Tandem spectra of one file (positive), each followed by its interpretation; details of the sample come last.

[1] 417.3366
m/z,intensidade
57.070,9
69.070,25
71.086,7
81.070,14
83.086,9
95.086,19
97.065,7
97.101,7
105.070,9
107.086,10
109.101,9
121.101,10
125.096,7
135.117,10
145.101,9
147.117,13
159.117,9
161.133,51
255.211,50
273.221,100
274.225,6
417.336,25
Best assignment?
C27H44O3, seen as [M+H]+. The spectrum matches Tigogenin, C1CC2C(CCC3CC(O)CCC32C)C2CC3OC4(CCC(C)CO4)C(C)C3C12C (MSI level 2). Regioisomers cannot be ruled out by MS2. Class: Lipids and lipid-like molecules > Prenol lipids. RT 8.5 min.
Peak formulas, by exact mass: m/z 417.336 C27H45O3+ (precursor) | m/z 273.221 C19H29O+ loss of C8H16O2 | m/z 255.211 C19H27+ loss of C8H18O3 | m/z 161.133 C12H17+ | m/z 159.117 C12H15+ | m/z 147.117 C11H15+ | m/z 145.101 C11H13+ | m/z 135.117 C10H15+ | m/z 109.101 C8H13+ | m/z 107.086 C8H11+ | m/z 105.070 C8H9+ | m/z 95.086 C7H11+ | m/z 83.086 C6H11+ | m/z 81.070 C6H9+ | m/z 69.070 C5H9+

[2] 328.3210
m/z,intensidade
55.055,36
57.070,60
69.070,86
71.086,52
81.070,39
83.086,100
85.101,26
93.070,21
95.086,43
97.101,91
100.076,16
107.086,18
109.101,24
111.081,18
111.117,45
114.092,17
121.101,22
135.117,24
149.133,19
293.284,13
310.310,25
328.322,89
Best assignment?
The ion is C20H42NO2+. Likely class: Fatty Acyls. (p = 1.00). RT 8.5 min.
Peak formulas, by exact mass: m/z 328.322 C20H42NO2+ (precursor) | m/z 310.310 C20H40NO+ loss of H2O | m/z 293.284 C20H37O+ loss of H2O + NH3 | m/z 149.133 C11H17+ loss of C9H25NO2 | m/z 135.117 C10H15+ loss of C10H27NO2 | m/z 114.092 C6H12NO+ | m/z 111.117 C8H15+ | m/z 111.081 C7H11O+ | m/z 109.101 C8H13+ | m/z 107.086 C8H11+ | m/z 100.076 C5H10NO+ | m/z 97.101 C7H13+ | m/z 95.086 C7H11+ | m/z 93.070 C7H9+ | m/z 85.101 C6H13+ | m/z 83.086 C6H11+ | m/z 81.070 C6H9+ | m/z 71.086 C5H11+ | m/z 69.070 C5H9+ | m/z 57.070 C4H9+ | m/z 55.055 C4H7+

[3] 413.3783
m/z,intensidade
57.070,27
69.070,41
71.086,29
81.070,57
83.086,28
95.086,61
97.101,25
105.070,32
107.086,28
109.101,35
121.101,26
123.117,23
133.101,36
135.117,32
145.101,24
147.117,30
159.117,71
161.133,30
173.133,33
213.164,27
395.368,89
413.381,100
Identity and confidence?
The ion is best explained as C29H49O+. RT 8.5 min.
Peak formulas, by exact mass: m/z 413.381 C29H49O+ (precursor) | m/z 395.368 C29H47+ loss of H2O | m/z 213.164 C16H21+ | m/z 173.133 C13H17+ | m/z 161.133 C12H17+ | m/z 159.117 C12H15+ | m/z 147.117 C11H15+ | m/z 145.101 C11H13+ | m/z 135.117 C10H15+ | m/z 123.117 C9H15+ | m/z 109.101 C8H13+ | m/z 107.086 C8H11+ | m/z 105.070 C8H9+ | m/z 97.101 C7H13+ | m/z 95.086 C7H11+ | m/z 83.086 C6H11+ | m/z 81.070 C6H9+ | m/z 71.086 C5H11+ | m/z 69.070 C5H9+ | m/z 57.070 C4H9+

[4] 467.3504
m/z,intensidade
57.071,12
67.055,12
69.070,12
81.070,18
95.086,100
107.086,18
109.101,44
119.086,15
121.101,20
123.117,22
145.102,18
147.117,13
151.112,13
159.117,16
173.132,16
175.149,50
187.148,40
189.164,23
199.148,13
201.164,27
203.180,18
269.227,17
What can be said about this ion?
Level 3: related to the [M+H-H2O]+ ion of methyl betulonate, C=C(C)C1CCC2(C(=O)OC)CCC3(C)C(CCC4C5(C)CCC(=O)C(C)(C)C5CCC43C)C12, with +O (+15.9949 Da). 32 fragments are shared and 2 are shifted. That gives C31H47O3+. Likely change: an extra oxygen (hydroxylated or oxidized form). The link is tentative. RT 8.6 min.
Peak formulas, by exact mass: m/z 203.180 C15H23+ | m/z 201.164 C15H21+ | m/z 199.148 C15H19+ | m/z 189.164 C14H21+ | m/z 187.148 C14H19+ | m/z 175.149 C13H19+ | m/z 173.132 C13H17+ | m/z 159.117 C12H15+ | m/z 151.112 C10H15O+ | m/z 147.117 C11H15+ | m/z 145.102 C11H13+ | m/z 123.117 C9H15+ | m/z 119.086 C9H11+ | m/z 109.101 C8H13+ | m/z 107.086 C8H11+ | m/z 95.086 C7H11+ | m/z 81.070 C6H9+ | m/z 69.070 C5H9+ | m/z 67.055 C5H7+

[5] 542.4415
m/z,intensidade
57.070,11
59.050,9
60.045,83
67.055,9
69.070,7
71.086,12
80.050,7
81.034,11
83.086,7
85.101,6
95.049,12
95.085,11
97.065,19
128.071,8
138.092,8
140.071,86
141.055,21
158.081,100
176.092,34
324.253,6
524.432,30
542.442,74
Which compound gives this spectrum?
Best formula C31H59NO6 as [M+H]+; not identified further. RT 8.6 min.
Peak formulas, by exact mass: m/z 542.442 C31H60NO6+ (precursor) | m/z 524.432 C31H58NO5+ loss of H2O | m/z 324.253 C19H34NO3+ | m/z 176.092 C7H14NO4+ | m/z 158.081 C7H12NO3+ | m/z 141.055 C7H9O3+ | m/z 140.071 C7H10NO2+ | m/z 138.092 C8H12NO+ | m/z 128.071 C6H10NO2+ | m/z 97.065 C6H9O+ | m/z 95.085 C7H11+ | m/z 95.049 C6H7O+ | m/z 85.101 C6H13+ | m/z 83.086 C6H11+ | m/z 81.034 C5H5O+ | m/z 80.050 C5H6N+ | m/z 71.086 C5H11+ | m/z 69.070 C5H9+ | m/z 67.055 C5H7+ | m/z 60.045 C2H6NO+ | m/z 59.050 C3H7O+ | m/z 57.070 C4H9+

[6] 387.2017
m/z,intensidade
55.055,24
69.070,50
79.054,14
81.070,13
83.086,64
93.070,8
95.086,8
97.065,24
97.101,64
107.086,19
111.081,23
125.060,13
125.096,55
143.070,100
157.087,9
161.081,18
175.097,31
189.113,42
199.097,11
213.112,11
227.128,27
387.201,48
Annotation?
The ion is C19H31O8+. (p = 0.96). RT 8.6 min.
Peak formulas, by exact mass: m/z 387.201 C19H31O8+ (precursor) | m/z 227.128 C12H19O4+ loss of C7H12O4 | m/z 213.112 C11H17O4+ loss of C8H14O4 | m/z 199.097 C10H15O4+ loss of C9H16O4 | m/z 189.113 C9H17O4+ loss of C10H14O4 | m/z 175.097 C8H15O4+ | m/z 161.081 C7H13O4+ | m/z 157.087 C8H13O3+ | m/z 143.070 C7H11O3+ | m/z 125.060 C7H9O2+ | m/z 111.081 C7H11O+ | m/z 107.086 C8H11+ | m/z 97.101 C7H13+ | m/z 97.065 C6H9O+ | m/z 95.086 C7H11+ | m/z 93.070 C7H9+ | m/z 83.086 C6H11+ | m/z 81.070 C6H9+ | m/z 79.054 C6H7+ | m/z 69.070 C5H9+ | m/z 55.055 C4H7+

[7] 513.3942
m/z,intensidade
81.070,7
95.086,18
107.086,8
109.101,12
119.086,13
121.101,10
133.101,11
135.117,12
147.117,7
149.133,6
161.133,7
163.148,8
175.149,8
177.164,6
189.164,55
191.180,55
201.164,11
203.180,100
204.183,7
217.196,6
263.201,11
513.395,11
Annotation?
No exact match. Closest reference: Ursolic acid 3-acetate, CC(=O)OC1CCC2(C)C(CCC3(C)C2CC=C2C4C(C)C(C)CCC4(C(=O)O)CCC23C)C1(C)C ([M+H]+ 499.3782), shifted by +14.0157 (+CH2). (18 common, 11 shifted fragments) So [M+H]+ of C33H52O4. Reads as one more CH2 (methylated form or homolog). The scaffold is a hypothesis. RT 8.7 min.
Peak formulas, by exact mass: m/z 513.395 C33H53O4+ (precursor) | m/z 263.201 C17H27O2+ | m/z 217.196 C16H25+ | m/z 203.180 C15H23+ | m/z 201.164 C15H21+ | m/z 191.180 C14H23+ | m/z 189.164 C14H21+ | m/z 177.164 C13H21+ | m/z 175.149 C13H19+ | m/z 163.148 C12H19+ | m/z 161.133 C12H17+ | m/z 149.133 C11H17+ | m/z 147.117 C11H15+ | m/z 135.117 C10H15+ | m/z 119.086 C9H11+ | m/z 109.101 C8H13+ | m/z 107.086 C8H11+ | m/z 95.086 C7H11+ | m/z 81.070 C6H9+

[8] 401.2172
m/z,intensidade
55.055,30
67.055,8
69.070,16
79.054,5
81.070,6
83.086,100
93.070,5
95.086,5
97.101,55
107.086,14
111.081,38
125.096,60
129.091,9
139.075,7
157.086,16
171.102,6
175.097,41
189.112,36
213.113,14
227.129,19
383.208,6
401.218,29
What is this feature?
Ion formula probably C20H33O8+. (p = 0.70). RT 8.8 min.
Peak formulas, by exact mass: m/z 401.218 C20H33O8+ (precursor) | m/z 383.208 C20H31O7+ loss of H2O | m/z 227.129 C12H19O4+ loss of C8H14O4 | m/z 213.113 C11H17O4+ loss of C9H16O4 | m/z 189.112 C9H17O4+ | m/z 175.097 C8H15O4+ | m/z 171.102 C9H15O3+ | m/z 157.086 C8H13O3+ | m/z 139.075 C8H11O2+ | m/z 129.091 C7H13O2+ | m/z 111.081 C7H11O+ | m/z 107.086 C8H11+ | m/z 97.101 C7H13+ | m/z 95.086 C7H11+ | m/z 93.070 C7H9+ | m/z 83.086 C6H11+ | m/z 81.070 C6H9+ | m/z 79.054 C6H7+ | m/z 69.070 C5H9+ | m/z 67.055 C5H7+ | m/z 55.055 C4H7+

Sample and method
Organism or sample type: Homo sapiens
Instrument: Q Exactive
Preparation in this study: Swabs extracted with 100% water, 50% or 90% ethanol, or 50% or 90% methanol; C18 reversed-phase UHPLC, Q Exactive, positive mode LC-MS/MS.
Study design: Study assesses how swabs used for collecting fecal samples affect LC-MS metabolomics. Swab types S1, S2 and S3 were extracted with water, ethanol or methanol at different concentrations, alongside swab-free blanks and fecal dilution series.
Sample: method: C18 RP-UHPLC Q Exactive positive; extract: 90% methanol; swab type: S3; material: feces
Dataset: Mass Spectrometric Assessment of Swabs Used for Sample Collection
